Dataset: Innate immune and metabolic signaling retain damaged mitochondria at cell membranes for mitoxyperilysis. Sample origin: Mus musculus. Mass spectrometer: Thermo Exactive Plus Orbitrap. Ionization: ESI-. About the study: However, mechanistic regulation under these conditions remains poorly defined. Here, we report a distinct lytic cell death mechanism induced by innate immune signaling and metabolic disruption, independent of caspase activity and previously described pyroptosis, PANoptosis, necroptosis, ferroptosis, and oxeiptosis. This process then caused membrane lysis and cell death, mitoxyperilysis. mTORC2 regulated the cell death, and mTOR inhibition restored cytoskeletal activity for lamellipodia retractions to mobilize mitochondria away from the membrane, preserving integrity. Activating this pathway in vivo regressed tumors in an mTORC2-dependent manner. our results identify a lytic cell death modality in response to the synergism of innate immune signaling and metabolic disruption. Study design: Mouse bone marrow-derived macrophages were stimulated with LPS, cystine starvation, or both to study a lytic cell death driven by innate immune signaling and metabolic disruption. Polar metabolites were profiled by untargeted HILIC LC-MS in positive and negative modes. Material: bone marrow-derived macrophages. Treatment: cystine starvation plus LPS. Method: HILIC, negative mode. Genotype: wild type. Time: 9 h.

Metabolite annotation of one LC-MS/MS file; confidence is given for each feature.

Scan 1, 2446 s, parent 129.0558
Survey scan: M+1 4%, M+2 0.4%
57.0339|32 [C3H5O-] 59.0133|55 [C2H3O2-] 59.0440|3 63.8922|3
63.9594|3 73.0408|3 83.0500|8 [C5H7O-] 85.0293|8 [C4H5O2-]
85.0657|31 [C5H9O-] 104.1062|4 111.0453|21 [C6H7O2-] 118.0302|4
129.0558|100 [C6H9O3- (precursor)]
Assignment: The ion is C6H9O3-.

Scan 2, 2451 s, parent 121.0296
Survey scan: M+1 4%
65.9222|1 81.0742|1 92.0263|1 [C6H4O-•] 93.0345|3 [C6H5O-]
121.0296|100 [C7H5O2- (precursor)]
Assignment: C7H5O2-; most likely C7H6O2 as [M-H]-. No structure assigned.
Structure candidates for C7H6O2 [M-H]-, most likely first: 0.30 2-Hydroxybenzaldehyde, O=Cc1ccccc1O; 0.11 4-hydroxybenzaldehyde, O=Cc1ccc(O)cc1; 0.06 3-Hydroxybenzaldehyde, O=Cc1cccc(O)c1; 0.53 something else

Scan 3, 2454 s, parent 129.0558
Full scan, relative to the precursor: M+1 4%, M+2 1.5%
52.0470|4 57.0340|35 [C3H5O-] 59.0132|54 [C2H3O2-] 59.9536|3
69.9901|4 73.0291|7 [C3H5O2-] 83.0499|18 [C5H7O-] 85.0293|10 [C4H5O2-]
85.0657|38 [C5H9O-] 86.1160|5 111.0452|25 [C6H7O2-] 125.9324|5
129.0559|100 [C6H9O3- (precursor)]
Assignment: The ion is C6H9O3-.

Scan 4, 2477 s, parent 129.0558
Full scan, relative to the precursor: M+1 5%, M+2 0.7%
57.0340|40 [C3H5O-] 59.0133|54 [C2H3O2-] 83.0500|11 [C5H7O-] 85.0293|13 [C4H5O2-]
85.0657|39 [C5H9O-] 93.9520|5 100.9782|5 111.0452|50 [C6H7O2-]
129.0559|100 [C6H9O3- (precursor)]
Assignment: The ion is C6H9O3-.

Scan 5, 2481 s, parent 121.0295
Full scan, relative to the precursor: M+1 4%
55.0265|1 93.0344|5 [C6H5O-] 95.0661|1 106.0796|1
114.8634|1 121.0296|100 [C7H5O2- (precursor)]
Assignment: C7H5O2-; most likely C7H6O2 as [M-H]-. No structure assigned.
Structure candidates for C7H6O2 [M-H]-, most likely first: 0.34 3-Hydroxybenzaldehyde, O=Cc1cccc(O)c1; 0.04 2-hydroxy-4-methylidenecyclohexa-2,5-dien-1-one, C=C1C=CC(=O)C(O)=C1; 0.04 2-Hydroxybenzaldehyde, O=Cc1ccccc1O; 0.58 something else

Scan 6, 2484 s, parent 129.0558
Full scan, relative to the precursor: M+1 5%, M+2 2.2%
57.0340|31 [C3H5O-] 58.0265|4 59.0133|53 [C2H3O2-] 70.0930|4
73.0291|5 [C3H5O2-] 73.0994|4 83.0501|6 [C5H7O-] 85.0293|10 [C4H5O2-]
85.0656|25 [C5H9O-] 107.8680|4 111.0452|32 [C6H7O2-] 113.1133|4
129.0559|100 [C6H9O3- (precursor)]
Assignment: The ion is C6H9O3-.

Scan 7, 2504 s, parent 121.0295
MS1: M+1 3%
74.0288|1 75.0951|1 82.9538|1 93.0345|5 [C6H5O-]
116.8360|1 121.0296|100 [C7H5O2- (precursor)]
Assignment: C7H5O2-; most likely C7H6O2 as [M-H]-. No structure assigned.
Structure candidates for C7H6O2 [M-H]-, most likely first: 0.34 3-Hydroxybenzaldehyde, O=Cc1cccc(O)c1; 0.05 2-hydroxy-4-methylidenecyclohexa-2,5-dien-1-one, C=C1C=CC(=O)C(O)=C1; 0.03 2-Hydroxybenzaldehyde, O=Cc1ccccc1O; 0.58 something else

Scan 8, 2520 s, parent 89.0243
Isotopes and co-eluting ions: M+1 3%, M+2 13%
59.0133|55 [C2H3O2-] 60.9925|14 [CHO3-] 66.9253|3 71.0133|3 [C3H3O2-]
74.0939|2 76.9821|3 89.0243|100 [C3H5O3- (precursor)]
Assignment: C3H5O3-; most likely C3H6O3 as [M-H]-. No structure assigned.
Structure candidates for C3H6O3 [M-H]-, most likely first: 0.49 3-hydroxypropionic acid, O=C(O)CCO; 0.14 Dihydroxyacetone, O=C(CO)CO; 0.03 oxetane-2,2-diol, OC1(O)CCO1; 0.34 something else

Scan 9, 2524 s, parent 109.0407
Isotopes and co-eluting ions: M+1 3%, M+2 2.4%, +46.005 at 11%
50.0029|6 [C3N-] 58.0293|10 64.0188|3 65.0141|5 [C3HN2-]
67.0297|100 [C3H3N2-] 68.0137|9 [C3H2NO-] 79.0299|18 [C4H3N2-] 81.0455|3
82.0296|25 [C4H4NO-] 109.0408|68 [C5H5N2O- (precursor)]
Assignment: C5H5N2O-; most likely C5H6N2O as [M-H]-. No structure assigned.
Structure candidates for C5H6N2O [M-H]-, most likely first: 0.30 N-[(Z)-2-cyanoethenyl]acetamide, CC(=O)NC=CC#N; 0.12 N-(1-cyanoethenyl)acetamide, C=C(C#N)NC(C)=O; 0.04 1-Acetylimidazole, CC(=O)n1ccnc1; 0.54 something else

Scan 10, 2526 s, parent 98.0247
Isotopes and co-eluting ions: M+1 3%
61.8987|1 70.0294|1 [C3H4NO-] 71.0135|1 [C3H3O2-] 80.0139|1 [C4H2NO-]
90.8708|1 98.0247|100 [C4H4NO2- (precursor)]
Assignment: The ion is C4H4NO2-.

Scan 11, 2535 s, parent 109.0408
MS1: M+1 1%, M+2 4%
50.0029|7 [C3N-] 58.0292|10 67.0297|100 [C3H3N2-] 68.0137|7 [C3H2NO-]
79.0297|4 82.0296|29 [C4H4NO-] 109.0408|65 [C5H5N2O- (precursor)]
Assignment: C5H5N2O-; most likely C5H6N2O as [M-H]-. No structure assigned.
Structure candidates for C5H6N2O [M-H]-, most likely first: 0.31 N-[(Z)-2-cyanoethenyl]acetamide, CC(=O)NC=CC#N; 0.12 N-(1-cyanoethenyl)acetamide, C=C(C#N)NC(C)=O; 0.04 1-Acetylimidazole, CC(=O)n1ccnc1; 0.53 something else

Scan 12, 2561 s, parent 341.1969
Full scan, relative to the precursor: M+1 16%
65.0028|4 71.0498|3 139.0765|8 [C8H11O2-] 167.0715|3
193.0508|6 211.0612|14 [C10H11O5-] 267.1237|100 [C14H19O5-] 341.1972|12 [C18H29O6- (precursor)]
Assignment: C18H29O6-; most likely C18H30O6 as [M-H]-. No structure assigned.
Structure candidates for C18H30O6 [M-H]-, most likely first: 0.43 tributyl (Z)-prop-1-ene-1,2,3-tricarboxylate, CCCCOC(=O)C=C(CC(=O)OCCCC)C(=O)OCCCC; 0.10 tris(2-methylpropyl) (E)-prop-1-ene-1,2,3-tricarboxylate, CC(C)COC(=O)C=C(CC(=O)OCC(C)C)C(=O)OCC(C)C; 0.09 tributan-2-yl (Z)-prop-1-ene-1,2,3-tricarboxylate, CCC(C)OC(=O)C=C(CC(=O)OC(C)CC)C(=O)OC(C)CC; 0.38 something else

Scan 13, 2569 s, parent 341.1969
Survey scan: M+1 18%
71.0498|4 136.9880|3 139.0765|8 [C8H11O2-] 193.0506|3
211.0611|16 [C10H11O5-] 267.1237|100 [C14H19O5-] 341.1970|9 [C18H29O6- (precursor)]
Assignment: C18H29O6-; most likely C18H30O6 as [M-H]-. No structure assigned.
Structure candidates for C18H30O6 [M-H]-, most likely first: 0.43 tributyl (Z)-prop-1-ene-1,2,3-tricarboxylate, CCCCOC(=O)C=C(CC(=O)OCCCC)C(=O)OCCCC; 0.10 tris(2-methylpropyl) (E)-prop-1-ene-1,2,3-tricarboxylate, CC(C)COC(=O)C=C(CC(=O)OCC(C)C)C(=O)OCC(C)C; 0.09 tributan-2-yl (Z)-prop-1-ene-1,2,3-tricarboxylate, CCC(C)OC(=O)C=C(CC(=O)OC(C)CC)C(=O)OC(C)CC; 0.38 something else

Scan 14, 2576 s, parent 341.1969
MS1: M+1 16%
71.0498|3 139.0764|8 [C8H11O2-] 193.0505|3 211.0613|13 [C10H11O5-]
267.1237|100 [C14H19O5-] 341.1971|10 [C18H29O6- (precursor)]
Assignment: C18H29O6-; most likely C18H30O6 as [M-H]-. No structure assigned.
Structure candidates for C18H30O6 [M-H]-, most likely first: 0.43 tributyl (Z)-prop-1-ene-1,2,3-tricarboxylate, CCCCOC(=O)C=C(CC(=O)OCCCC)C(=O)OCCCC; 0.10 tris(2-methylpropyl) (E)-prop-1-ene-1,2,3-tricarboxylate, CC(C)COC(=O)C=C(CC(=O)OCC(C)C)C(=O)OCC(C)C; 0.09 tributan-2-yl (Z)-prop-1-ene-1,2,3-tricarboxylate, CCC(C)OC(=O)C=C(CC(=O)OC(C)CC)C(=O)OC(C)CC; 0.38 something else

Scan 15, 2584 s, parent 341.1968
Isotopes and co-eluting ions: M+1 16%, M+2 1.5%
139.0766|7 [C8H11O2-] 193.0504|4 211.0613|14 [C10H11O5-] 267.1237|100 [C14H19O5-]
341.1972|9 [C18H29O6- (precursor)]
Assignment: C18H29O6-; most likely C18H30O6 as [M-H]-. No structure assigned.
Structure candidates for C18H30O6 [M-H]-, most likely first: 0.43 tributyl (Z)-prop-1-ene-1,2,3-tricarboxylate, CCCCOC(=O)C=C(CC(=O)OCCCC)C(=O)OCCCC; 0.10 tris(2-methylpropyl) (E)-prop-1-ene-1,2,3-tricarboxylate, CC(C)COC(=O)C=C(CC(=O)OCC(C)C)C(=O)OCC(C)C; 0.09 tributan-2-yl (Z)-prop-1-ene-1,2,3-tricarboxylate, CCC(C)OC(=O)C=C(CC(=O)OC(C)CC)C(=O)OC(C)CC; 0.38 something else

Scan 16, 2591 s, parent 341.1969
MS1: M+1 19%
139.0765|8 [C8H11O2-] 193.0509|4 211.0613|16 [C10H11O5-] 267.1237|100 [C14H19O5-]
341.1971|10 [C18H29O6- (precursor)]
Assignment: C18H29O6-; most likely C18H30O6 as [M-H]-. No structure assigned.
Structure candidates for C18H30O6 [M-H]-, most likely first: 0.43 tributyl (Z)-prop-1-ene-1,2,3-tricarboxylate, CCCCOC(=O)C=C(CC(=O)OCCCC)C(=O)OCCCC; 0.10 tris(2-methylpropyl) (E)-prop-1-ene-1,2,3-tricarboxylate, CC(C)COC(=O)C=C(CC(=O)OCC(C)C)C(=O)OCC(C)C; 0.09 tributan-2-yl (Z)-prop-1-ene-1,2,3-tricarboxylate, CCC(C)OC(=O)C=C(CC(=O)OC(C)CC)C(=O)OC(C)CC; 0.38 something else

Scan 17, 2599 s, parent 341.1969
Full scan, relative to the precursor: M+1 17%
139.0765|7 [C8H11O2-] 193.0506|4 211.0613|14 [C10H11O5-] 267.1237|100 [C14H19O5-]
341.1970|10 [C18H29O6- (precursor)]
Assignment: C18H29O6-; most likely C18H30O6 as [M-H]-. No structure assigned.
Structure candidates for C18H30O6 [M-H]-, most likely first: 0.43 tributyl (Z)-prop-1-ene-1,2,3-tricarboxylate, CCCCOC(=O)C=C(CC(=O)OCCCC)C(=O)OCCCC; 0.10 tris(2-methylpropyl) (E)-prop-1-ene-1,2,3-tricarboxylate, CC(C)COC(=O)C=C(CC(=O)OCC(C)C)C(=O)OCC(C)C; 0.09 tributan-2-yl (Z)-prop-1-ene-1,2,3-tricarboxylate, CCC(C)OC(=O)C=C(CC(=O)OC(C)CC)C(=O)OC(C)CC; 0.38 something else

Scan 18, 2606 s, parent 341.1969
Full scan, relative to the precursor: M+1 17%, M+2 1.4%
139.0766|8 [C8H11O2-] 193.0507|4 211.0612|15 [C10H11O5-] 267.1237|100 [C14H19O5-]
341.1970|9 [C18H29O6- (precursor)]
Assignment: C18H29O6-; most likely C18H30O6 as [M-H]-. No structure assigned.
Structure candidates for C18H30O6 [M-H]-, most likely first: 0.43 tributyl (Z)-prop-1-ene-1,2,3-tricarboxylate, CCCCOC(=O)C=C(CC(=O)OCCCC)C(=O)OCCCC; 0.10 tris(2-methylpropyl) (E)-prop-1-ene-1,2,3-tricarboxylate, CC(C)COC(=O)C=C(CC(=O)OCC(C)C)C(=O)OCC(C)C; 0.09 tributan-2-yl (Z)-prop-1-ene-1,2,3-tricarboxylate, CCC(C)OC(=O)C=C(CC(=O)OC(C)CC)C(=O)OC(C)CC; 0.38 something else

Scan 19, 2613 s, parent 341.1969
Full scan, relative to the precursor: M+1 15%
71.0498|3 139.0765|7 [C8H11O2-] 193.0507|5 211.0612|13 [C10H11O5-]
267.1237|100 [C14H19O5-] 341.1973|10 [C18H29O6- (precursor)]
Assignment: C18H29O6-; most likely C18H30O6 as [M-H]-. No structure assigned.
Structure candidates for C18H30O6 [M-H]-, most likely first: 0.43 tributyl (Z)-prop-1-ene-1,2,3-tricarboxylate, CCCCOC(=O)C=C(CC(=O)OCCCC)C(=O)OCCCC; 0.10 tris(2-methylpropyl) (E)-prop-1-ene-1,2,3-tricarboxylate, CC(C)COC(=O)C=C(CC(=O)OCC(C)C)C(=O)OCC(C)C; 0.09 tributan-2-yl (Z)-prop-1-ene-1,2,3-tricarboxylate, CCC(C)OC(=O)C=C(CC(=O)OC(C)CC)C(=O)OC(C)CC; 0.38 something else

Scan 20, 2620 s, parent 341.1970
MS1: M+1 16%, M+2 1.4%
139.0765|8 [C8H11O2-] 167.0717|3 193.0507|4 211.0613|14 [C10H11O5-]
267.1237|100 [C14H19O5-] 341.1974|9 [C18H29O6- (precursor)]
Assignment: C18H29O6-; most likely C18H30O6 as [M-H]-. No structure assigned.
Structure candidates for C18H30O6 [M-H]-, most likely first: 0.43 tributyl (Z)-prop-1-ene-1,2,3-tricarboxylate, CCCCOC(=O)C=C(CC(=O)OCCCC)C(=O)OCCCC; 0.10 tris(2-methylpropyl) (E)-prop-1-ene-1,2,3-tricarboxylate, CC(C)COC(=O)C=C(CC(=O)OCC(C)C)C(=O)OCC(C)C; 0.09 tributan-2-yl (Z)-prop-1-ene-1,2,3-tricarboxylate, CCC(C)OC(=O)C=C(CC(=O)OC(C)CC)C(=O)OC(C)CC; 0.38 something else
